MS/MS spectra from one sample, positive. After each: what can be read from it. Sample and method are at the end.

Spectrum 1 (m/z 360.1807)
m/z 137.0592 (407);
m/z 143.0857 (270) C11H11+;
m/z 147.0432 (279) C9H7O2+;
m/z 151.0759 (378) C9H11O2+;
m/z 153.0545 (861) C8H9O3+;
m/z 164.0478 (373);
m/z 167.0693 (539) C9H11O3+;
m/z 171.0805 (512) C12H11O+;
m/z 173.0959 (229) C12H13O+;
m/z 177.0912 (225) C11H13O2+;
m/z 179.0697 (282) C10H11O3+;
m/z 188.0830 (950) C12H12O2+•;
m/z 203.1059 (1000) C13H15O2+;
m/z 205.1216 (506) C13H17O2+
Call: Ion C20H26NO5+, likely [M+NH4]+ of C20H22O5; structure open. Class: 2-arylbenzofuran flavonoids. Estimated probability 0.97. Elutes at 383 s.
Structure candidates for C20H22O5 [M+NH4]+, most likely first: Obovatifol, CC=Cc1cc(OC)c2c(c1)C(C)C(c1cc(O)c(O)c(OC)c1)O2, p=0.14; other, p=0.86

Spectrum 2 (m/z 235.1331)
m/z 128.0607 (562);
m/z 131.0482 (232) C9H7O+;
m/z 133.0648 (415) C9H9O+;
m/z 143.0852 (1000) C11H11+ (loss of C3H8O3);
m/z 145.0653 (381) C10H9O+ (loss of C4H10O2);
m/z 146.0720 (330) C10H10O+•;
m/z 160.0881 (239) C11H12O+•;
m/z 171.0806 (586) C12H11O+ (loss of C2H8O2);
m/z 173.0610 (231);
m/z 175.1105 (344);
m/z 191.0705 (274) C11H11O3+ (loss of C3H8);
m/z 203.1056 (408) C13H15O2+ (loss of CH4O);
m/z 206.0938 (312) C12H14O3+•;
m/z 235.1317 (327) C14H19O3+ precursor
Call: Ion formula C14H19O3+; adduct and structure open. Estimated probability 0.99. Elutes at 386 s.

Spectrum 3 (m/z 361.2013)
m/z 107.0492 (126) C7H7O+;
m/z 124.0525 (105) C7H8O2+•;
m/z 125.0585 (135);
m/z 133.0638 (202) C9H9O+;
m/z 135.0801 (232) C9H11O+;
m/z 137.0593 (1000);
m/z 138.0646 (135);
m/z 139.0760 (173) C8H11O2+;
m/z 151.0755 (100) C9H11O2+;
m/z 153.0534 (220);
m/z 167.0708 (280) C9H11O3+;
m/z 167.1064 (325) C10H15O2+;
m/z 195.1004 (958);
m/z 196.1072 (101)
Call: Ion C21H29O5+, likely [M+H]+ of C21H28O5; structure open. Estimated probability 0.95. Elutes at 388 s.

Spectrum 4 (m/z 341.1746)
m/z 107.0490 (621) C7H7O+;
m/z 133.0647 (156) C9H9O+;
m/z 135.0799 (289) C9H11O+;
m/z 137.0593 (261);
m/z 143.0864 (213);
m/z 146.0727 (150) C10H10O+•;
m/z 147.0443 (170) C9H7O2+;
m/z 151.0745 (192) C9H11O2+;
m/z 163.0754 (1000) C10H11O2+;
m/z 164.0810 (195);
m/z 178.0989 (757) C11H14O2+•;
m/z 179.1037 (109);
m/z 188.0836 (227) C12H12O2+•;
m/z 203.1060 (244) C13H15O2+
Call: Ion formula C21H25O4+; adduct and structure open. Estimated probability 1.00. Elutes at 389 s.
Structure candidates, most likely first: Virolin, CC=Cc1ccc(OC(C)C(O)c2ccc(OC)c(OC)c2)c(OC)c1 as [M+H-H2O]+, p=0.30; C=CCc1cc(OC)c2c(c1)C(C)C(c1ccc(OC)c(OC)c1)O2 as [M+H]+, p=0.05; C=CCc1cc(OC)cc2c1OC(c1ccc(OC)c(OC)c1)C2C as [M+H]+, p=0.04; other, p=0.61

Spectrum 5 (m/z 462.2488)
m/z 105.0705 (34);
m/z 118.0412 (40);
m/z 124.0515 (38);
m/z 133.0653 (95) C9H9O+;
m/z 135.0803 (21);
m/z 137.0579 (30);
m/z 150.0667 (47);
m/z 151.0746 (24);
m/z 161.0597 (25);
m/z 165.0904 (141) C10H13O2+;
m/z 193.0862 (1000) C11H13O3+;
m/z 194.0888 (113)
Call: Ion C25H36NO7+, likely [M+NH4]+ of C25H32O7; structure open. Class: Benzene and substituted derivatives. Estimated probability 0.99. Elutes at 390 s.

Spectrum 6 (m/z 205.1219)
m/z 105.0687 (299);
m/z 117.0694 (338) C9H9+ (loss of C4H8O2);
m/z 129.0682 (220);
m/z 130.0769 (487) C10H10+•;
m/z 131.0490 (487) C9H7O+ (loss of C4H10O);
m/z 144.0550 (283);
m/z 145.0641 (502) C10H9O+ (loss of C3H8O);
m/z 145.1013 (1000) C11H13+ (loss of C2H4O2);
m/z 158.0719 (415) C11H10O+•;
m/z 161.0594 (439) C10H9O2+ (loss of C3H8);
m/z 173.0962 (545) C12H13O+ (loss of CH4O);
m/z 175.0751 (198) C11H11O2+ (loss of C2H6);
m/z 176.0829 (210) C11H12O2+•;
m/z 205.1226 (248) C13H17O2+ precursor
Call: Ion formula C13H17O2+; adduct and structure open. Estimated probability 0.98. Elutes at 391 s.

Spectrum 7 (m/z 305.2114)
m/z 115.0544 (49) C9H7+;
m/z 117.0699 (273) C9H9+;
m/z 122.0359 (27);
m/z 137.0596 (505);
m/z 138.0634 (38);
m/z 143.0491 (52) C10H7O+;
m/z 145.0647 (1000) C10H9O+;
m/z 146.0683 (101);
m/z 162.0674 (298) C10H10O2+•;
m/z 163.0727 (53);
m/z 175.0753 (52) C11H11O2+;
m/z 177.0910 (923) C11H13O2+;
m/z 178.0946 (95);
m/z 189.0914 (48) C12H13O2+
Call: Ion formula C19H29O3+; adduct and structure open. Estimated probability 1.00. Elutes at 392 s.

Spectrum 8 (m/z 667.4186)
m/z 135.0438 (32);
m/z 137.0597 (138);
m/z 151.0385 (42) C8H7O3+;
m/z 153.0545 (40);
m/z 163.0753 (26);
m/z 177.0905 (46) C11H13O2+;
m/z 203.1067 (29);
m/z 278.1342 (29);
m/z 325.1443 (59) C20H21O4+;
m/z 342.1956 (121);
m/z 342.6972 (47);
m/z 343.1535 (43) C20H23O5+;
m/z 345.2037 (1000) C19H30NaO4+;
m/z 346.2072 (215)
Call: Ion formula C38H60NaO8+; adduct and structure open. Class: Phenols. Estimated probability 1.00. Elutes at 395 s.

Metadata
Source given for the study: food metagenome
MS platform: maXis
Material: food
Method: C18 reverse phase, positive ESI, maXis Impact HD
Extract: ethanol-water
Study: GFOP - Food - Plate1-26;28
